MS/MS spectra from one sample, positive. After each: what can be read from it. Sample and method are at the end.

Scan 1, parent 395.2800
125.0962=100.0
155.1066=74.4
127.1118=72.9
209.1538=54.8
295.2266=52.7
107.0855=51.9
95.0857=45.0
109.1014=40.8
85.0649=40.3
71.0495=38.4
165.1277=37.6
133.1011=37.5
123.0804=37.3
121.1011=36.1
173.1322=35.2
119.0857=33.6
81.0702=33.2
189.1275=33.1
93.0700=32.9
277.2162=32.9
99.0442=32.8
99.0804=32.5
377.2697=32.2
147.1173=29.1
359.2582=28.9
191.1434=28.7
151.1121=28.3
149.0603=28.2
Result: The ion is C23H39O5+. Estimated probability 0.98. It comes off at 3.3 min.

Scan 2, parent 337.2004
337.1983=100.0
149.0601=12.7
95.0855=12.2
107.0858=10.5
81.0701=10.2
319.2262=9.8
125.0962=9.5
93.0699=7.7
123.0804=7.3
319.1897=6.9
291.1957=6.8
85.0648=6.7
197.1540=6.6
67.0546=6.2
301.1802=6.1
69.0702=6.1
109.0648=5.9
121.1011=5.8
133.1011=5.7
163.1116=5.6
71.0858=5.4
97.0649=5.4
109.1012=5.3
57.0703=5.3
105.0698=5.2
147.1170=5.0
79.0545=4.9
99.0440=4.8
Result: Peaks explained: 149.0601 C9H9O2+, 125.0962 C8H13O+, 107.0858 C8H11+, 95.0855 C7H11+, 93.0699 C7H9+, 81.0701 C6H9+. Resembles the [M+H-H2O]+ spectrum of FA 18:3;O2 (m/z 293.2111); the precursor differs by +CO2. That gives C19H29O5+. The link is tentative. It comes off at 3.3 min.

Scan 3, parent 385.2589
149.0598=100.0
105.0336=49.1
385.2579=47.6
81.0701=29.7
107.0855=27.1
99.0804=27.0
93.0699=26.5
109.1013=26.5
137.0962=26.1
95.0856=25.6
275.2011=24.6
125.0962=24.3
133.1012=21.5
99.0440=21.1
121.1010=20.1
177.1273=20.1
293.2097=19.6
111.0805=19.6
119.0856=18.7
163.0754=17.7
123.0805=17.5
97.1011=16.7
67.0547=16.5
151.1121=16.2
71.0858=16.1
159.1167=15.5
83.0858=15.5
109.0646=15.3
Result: Peaks explained: 149.0598 C9H9O2+, 105.0336 C7H5O+. C21H37O6+; most likely C21H36O6 as [M+H]+. No structure assigned. Estimated probability 0.78. It comes off at 3.3 min.

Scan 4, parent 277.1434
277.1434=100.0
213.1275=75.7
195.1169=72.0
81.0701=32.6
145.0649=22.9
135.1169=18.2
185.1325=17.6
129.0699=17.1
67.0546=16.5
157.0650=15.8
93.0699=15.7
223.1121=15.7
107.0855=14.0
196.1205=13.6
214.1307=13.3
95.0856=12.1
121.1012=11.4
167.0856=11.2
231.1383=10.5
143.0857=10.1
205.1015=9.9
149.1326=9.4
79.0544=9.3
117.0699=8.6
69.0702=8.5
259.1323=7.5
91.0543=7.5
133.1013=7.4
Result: Fragment formulas: 213.1275 C15H17O+, 195.1169 C15H15+. The ion is C16H21O4+. Estimated probability 0.95. It comes off at 3.3 min.

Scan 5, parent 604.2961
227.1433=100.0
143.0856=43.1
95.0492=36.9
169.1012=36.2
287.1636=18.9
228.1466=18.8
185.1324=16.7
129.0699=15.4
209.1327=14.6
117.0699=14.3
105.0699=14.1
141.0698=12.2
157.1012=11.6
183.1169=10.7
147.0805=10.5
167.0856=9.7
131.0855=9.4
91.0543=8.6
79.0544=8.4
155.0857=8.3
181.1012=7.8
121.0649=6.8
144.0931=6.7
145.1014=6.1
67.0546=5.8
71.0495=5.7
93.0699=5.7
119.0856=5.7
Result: Peaks explained: 227.1433 C16H19O+, 143.0856 C11H11+. C28H46NO13+; most likely C28H42O13 as [M+NH4]+. No structure assigned. Estimated probability 0.99. It comes off at 3.3 min.

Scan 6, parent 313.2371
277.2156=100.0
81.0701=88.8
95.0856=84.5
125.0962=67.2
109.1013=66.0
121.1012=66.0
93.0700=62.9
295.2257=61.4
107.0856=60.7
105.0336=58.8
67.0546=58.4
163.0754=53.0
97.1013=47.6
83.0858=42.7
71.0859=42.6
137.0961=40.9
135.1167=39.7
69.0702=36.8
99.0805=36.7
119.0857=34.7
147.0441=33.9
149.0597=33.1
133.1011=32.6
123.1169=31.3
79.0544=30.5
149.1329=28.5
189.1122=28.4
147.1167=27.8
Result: Assigned ions: 277.2156 C18H29O2+, 95.0856 C7H11+, 81.0701 C6H9+. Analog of Protolichesterinic acid (C=C1C(=O)OC(CCCCCCCCCCCCC)C1C(=O)O); mass difference -12.0000, -C. Ion C18H33O4+, neutral C18H32O4. The scaffold is a hypothesis. It comes off at 3.4 min.

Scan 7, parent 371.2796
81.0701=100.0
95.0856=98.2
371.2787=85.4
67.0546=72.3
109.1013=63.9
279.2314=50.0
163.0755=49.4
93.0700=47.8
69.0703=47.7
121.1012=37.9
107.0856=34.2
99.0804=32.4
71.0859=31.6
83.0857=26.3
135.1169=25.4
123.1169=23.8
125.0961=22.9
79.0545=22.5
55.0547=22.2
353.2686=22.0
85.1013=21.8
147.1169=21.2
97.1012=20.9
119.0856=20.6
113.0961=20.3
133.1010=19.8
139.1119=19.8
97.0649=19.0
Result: Fragment formulas: 279.2314 C18H31O2+, 163.0755 C10H11O2+, 109.1013 C8H13+, 95.0856 C7H11+, 81.0701 C6H9+, 67.0546 C5H7+. The ion is C21H39O5+. Estimated probability 0.99. It comes off at 3.5 min.

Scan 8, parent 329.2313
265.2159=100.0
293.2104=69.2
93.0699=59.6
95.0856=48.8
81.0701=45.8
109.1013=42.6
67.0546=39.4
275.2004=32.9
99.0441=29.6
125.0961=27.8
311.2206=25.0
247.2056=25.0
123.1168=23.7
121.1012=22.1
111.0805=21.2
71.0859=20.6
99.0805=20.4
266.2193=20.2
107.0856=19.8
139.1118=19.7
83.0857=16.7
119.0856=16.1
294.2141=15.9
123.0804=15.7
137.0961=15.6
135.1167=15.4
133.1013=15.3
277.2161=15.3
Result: Fragments: 293.2104 C18H29O3+, 265.2159 C17H29O2+, 109.1013 C8H13+, 95.0856 C7H11+, 93.0699 C7H9+, 81.0701 C6H9+. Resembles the [M+H]+ spectrum of Nephromopsic acid (CCCCCCCCCCCCCC1OC(=O)C(C)C1C(=O)O, m/z 327.2530); the precursor differs by +O -CH2. That gives C18H32O5 ([M+H]+). Treat the relationship as a lead only. It comes off at 3.5 min.

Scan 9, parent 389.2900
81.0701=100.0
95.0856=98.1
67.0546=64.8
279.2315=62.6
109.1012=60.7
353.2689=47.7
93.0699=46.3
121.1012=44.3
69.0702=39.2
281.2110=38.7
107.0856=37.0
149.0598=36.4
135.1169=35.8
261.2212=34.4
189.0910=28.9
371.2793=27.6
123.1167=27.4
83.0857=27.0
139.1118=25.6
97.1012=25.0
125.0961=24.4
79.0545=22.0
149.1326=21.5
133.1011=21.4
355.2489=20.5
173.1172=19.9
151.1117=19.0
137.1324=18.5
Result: Peaks explained: 95.0856 C7H11+, 81.0701 C6H9+, 67.0546 C5H7+. C21H41O6+; most likely C21H40O6 as [M+H]+. No structure assigned. Class: Fatty Acyls. Estimated probability 0.96. It comes off at 3.5 min.

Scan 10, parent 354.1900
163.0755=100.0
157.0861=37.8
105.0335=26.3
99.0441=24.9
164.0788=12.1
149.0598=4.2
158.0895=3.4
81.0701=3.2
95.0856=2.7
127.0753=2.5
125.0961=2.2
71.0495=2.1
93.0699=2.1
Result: Main product ions: 163.0755 C10H11O2+, 157.0861 C8H13O3+, 105.0335 C7H5O+. C18H28NO6+; most likely C18H24O6 as [M+NH4]+. No structure assigned. Class: Benzene and substituted derivatives. Estimated probability 0.97. It comes off at 3.6 min.

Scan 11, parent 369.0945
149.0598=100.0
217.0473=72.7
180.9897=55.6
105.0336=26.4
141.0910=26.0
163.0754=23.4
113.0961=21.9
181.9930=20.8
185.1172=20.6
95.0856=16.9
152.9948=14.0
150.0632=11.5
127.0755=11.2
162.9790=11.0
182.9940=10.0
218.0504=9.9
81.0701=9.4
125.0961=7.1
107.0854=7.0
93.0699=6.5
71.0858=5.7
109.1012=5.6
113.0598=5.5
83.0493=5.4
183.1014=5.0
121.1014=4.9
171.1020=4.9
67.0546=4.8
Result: C18H18NaO7+; most likely C18H18O7 as [M+Na]+. No structure assigned. Another ion of the same compound would help confirm this. Estimated probability 0.91. It comes off at 3.6 min.

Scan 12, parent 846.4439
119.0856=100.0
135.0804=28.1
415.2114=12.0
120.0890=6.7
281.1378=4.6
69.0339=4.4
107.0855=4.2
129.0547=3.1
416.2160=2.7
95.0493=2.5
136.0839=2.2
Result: No confident match or formula. It comes off at 3.7 min.

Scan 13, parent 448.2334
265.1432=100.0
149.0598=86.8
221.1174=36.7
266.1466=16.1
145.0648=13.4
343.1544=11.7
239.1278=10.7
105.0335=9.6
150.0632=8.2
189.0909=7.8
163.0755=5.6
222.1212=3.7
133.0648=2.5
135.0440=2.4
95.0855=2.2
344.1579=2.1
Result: Main product ions: 265.1432 C15H21O4+, 221.1174 C13H17O3+, 149.0598 C9H9O2+. C24H34NO7+; most likely C24H30O7 as [M+NH4]+. No structure assigned. Estimated probability 0.97. It comes off at 3.7 min.

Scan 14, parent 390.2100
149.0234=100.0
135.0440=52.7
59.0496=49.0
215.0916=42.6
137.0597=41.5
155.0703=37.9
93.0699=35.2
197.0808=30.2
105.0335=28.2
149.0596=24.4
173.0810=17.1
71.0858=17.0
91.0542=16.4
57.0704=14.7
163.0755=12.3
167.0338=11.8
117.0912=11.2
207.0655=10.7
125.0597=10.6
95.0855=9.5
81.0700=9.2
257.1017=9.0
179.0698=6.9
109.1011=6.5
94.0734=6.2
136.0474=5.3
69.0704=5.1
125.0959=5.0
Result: Fragment formulas: 215.0916 C10H15O5+, 155.0703 C8H11O3+, 149.0234 C8H5O3+, 137.0597 C8H9O2+, 135.0440 C8H7O2+, 59.0496 C3H7O+. C18H32NO8+; most likely C18H28O8 as [M+NH4]+. No structure assigned. Estimated probability 0.99. It comes off at 3.8 min.

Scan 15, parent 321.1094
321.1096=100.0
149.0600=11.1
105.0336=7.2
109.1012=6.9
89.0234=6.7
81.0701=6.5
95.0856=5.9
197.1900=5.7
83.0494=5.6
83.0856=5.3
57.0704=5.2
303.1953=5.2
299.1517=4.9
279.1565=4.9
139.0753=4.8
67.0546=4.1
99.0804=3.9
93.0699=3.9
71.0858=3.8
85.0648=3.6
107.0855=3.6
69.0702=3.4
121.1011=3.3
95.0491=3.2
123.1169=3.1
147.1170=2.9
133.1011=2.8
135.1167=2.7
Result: C18H18NaO4+; most likely C18H18O4 as [M+Na]+. No structure assigned. Another ion of the same compound would help confirm this. Estimated probability 0.91. It comes off at 3.8 min.

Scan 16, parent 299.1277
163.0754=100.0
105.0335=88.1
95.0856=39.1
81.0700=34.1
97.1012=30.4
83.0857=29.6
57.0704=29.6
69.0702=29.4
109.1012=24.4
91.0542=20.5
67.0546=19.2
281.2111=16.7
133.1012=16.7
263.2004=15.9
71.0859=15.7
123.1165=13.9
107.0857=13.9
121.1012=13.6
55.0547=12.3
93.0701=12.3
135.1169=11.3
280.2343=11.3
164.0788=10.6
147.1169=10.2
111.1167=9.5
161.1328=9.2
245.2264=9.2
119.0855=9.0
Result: C18H19O4+; most likely C18H18O4 as [M+H]+. No structure assigned. Estimated probability 0.97. It comes off at 3.8 min.

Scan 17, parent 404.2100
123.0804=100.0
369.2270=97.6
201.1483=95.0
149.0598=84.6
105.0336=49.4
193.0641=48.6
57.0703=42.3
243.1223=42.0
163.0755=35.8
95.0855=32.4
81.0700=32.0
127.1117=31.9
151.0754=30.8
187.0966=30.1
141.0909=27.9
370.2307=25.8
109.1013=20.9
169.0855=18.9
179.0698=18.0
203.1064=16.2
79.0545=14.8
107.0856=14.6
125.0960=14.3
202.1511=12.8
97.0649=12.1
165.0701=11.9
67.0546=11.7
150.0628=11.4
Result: Peaks explained: 201.1483 C11H21O3+, 123.0804 C8H11O+. C22H30NO6+; most likely C22H26O6 as [M+NH4]+. No structure assigned. Estimated probability 0.95. It comes off at 3.8 min.

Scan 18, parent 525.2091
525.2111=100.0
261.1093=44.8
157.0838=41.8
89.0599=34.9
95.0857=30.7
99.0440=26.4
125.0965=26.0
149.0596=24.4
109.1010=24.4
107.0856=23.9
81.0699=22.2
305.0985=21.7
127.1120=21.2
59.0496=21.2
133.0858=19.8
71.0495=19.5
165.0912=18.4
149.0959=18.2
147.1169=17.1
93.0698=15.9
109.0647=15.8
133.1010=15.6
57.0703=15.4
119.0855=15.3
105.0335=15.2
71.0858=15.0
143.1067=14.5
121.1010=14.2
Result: C27H34NaO9+; most likely C27H34O9 as [M+Na]+. No structure assigned. Estimated probability 0.90. It comes off at 4.0 min.

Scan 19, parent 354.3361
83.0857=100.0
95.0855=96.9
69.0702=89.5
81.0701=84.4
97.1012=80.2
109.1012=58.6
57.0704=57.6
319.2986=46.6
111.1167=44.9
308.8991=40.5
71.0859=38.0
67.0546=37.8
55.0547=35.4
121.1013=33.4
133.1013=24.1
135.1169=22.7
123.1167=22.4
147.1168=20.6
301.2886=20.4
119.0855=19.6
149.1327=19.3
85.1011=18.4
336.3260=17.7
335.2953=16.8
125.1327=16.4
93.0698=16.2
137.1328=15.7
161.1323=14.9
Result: Peaks explained: 109.1012 C8H13+, 97.1012 C7H13+, 95.0855 C7H11+, 83.0857 C6H11+, 81.0701 C6H9+, 69.0702 C5H9+. The ion is C22H44NO2+. Estimated probability 1.00. It comes off at 5.1 min.

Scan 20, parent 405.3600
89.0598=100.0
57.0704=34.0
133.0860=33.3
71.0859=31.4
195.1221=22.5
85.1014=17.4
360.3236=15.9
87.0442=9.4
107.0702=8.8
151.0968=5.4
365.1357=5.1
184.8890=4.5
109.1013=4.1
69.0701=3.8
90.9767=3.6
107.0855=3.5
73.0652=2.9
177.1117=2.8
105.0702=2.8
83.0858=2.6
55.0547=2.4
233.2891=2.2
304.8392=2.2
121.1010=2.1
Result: Assigned ions: 195.1221 C8H19O5+, 71.0859 C5H11+, 57.0704 C4H9+. C23H49O5+; most likely C23H48O5 as [M+H]+. No structure assigned. Class: Organooxygen compounds. Estimated probability 0.97. It comes off at 5.4 min.
Chance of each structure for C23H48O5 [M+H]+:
- 0.30 2-[2-[2-(2-pentadecoxyethoxy)ethoxy]ethoxy]ethanol, CCCCCCCCCCCCCCCOCCOCCOCCOCCO
- 0.04 CC(C)CCCC(C)CCCC(C)CCOCCOCCOCCOCCO
- 0.66 other

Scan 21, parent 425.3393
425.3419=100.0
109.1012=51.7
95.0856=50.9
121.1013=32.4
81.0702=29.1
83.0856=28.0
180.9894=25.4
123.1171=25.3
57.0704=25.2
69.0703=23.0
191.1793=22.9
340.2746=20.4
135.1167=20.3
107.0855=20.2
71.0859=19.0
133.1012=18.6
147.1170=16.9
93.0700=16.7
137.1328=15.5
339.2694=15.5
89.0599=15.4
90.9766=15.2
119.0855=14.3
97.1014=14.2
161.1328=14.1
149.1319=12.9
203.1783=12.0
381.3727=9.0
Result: Fragments: 123.1171 C9H15+, 121.1013 C9H13+, 109.1012 C8H13+, 95.0856 C7H11+, 83.0856 C6H11+, 81.0702 C6H9+. The ion is C29H45O2+. Estimated probability 1.00. It comes off at 5.4 min.

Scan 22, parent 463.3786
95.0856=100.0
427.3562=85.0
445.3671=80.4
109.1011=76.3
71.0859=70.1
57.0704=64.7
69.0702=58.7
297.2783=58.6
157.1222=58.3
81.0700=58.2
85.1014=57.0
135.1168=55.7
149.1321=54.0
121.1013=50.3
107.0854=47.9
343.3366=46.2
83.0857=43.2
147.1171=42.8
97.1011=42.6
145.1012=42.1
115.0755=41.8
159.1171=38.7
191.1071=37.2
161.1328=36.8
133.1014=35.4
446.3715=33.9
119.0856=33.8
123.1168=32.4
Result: Main product ions: 445.3671 C29H49O3+, 427.3562 C29H47O2+, 95.0856 C7H11+. The ion is C29H51O4+. Estimated probability 1.00. It comes off at 5.5 min.

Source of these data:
Source: Homo sapiens
MS platform: Q Exactive
Method: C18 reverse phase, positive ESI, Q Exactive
Material: oral cavity swab
Extract: ethanol-water (9:1)
Time: day 2
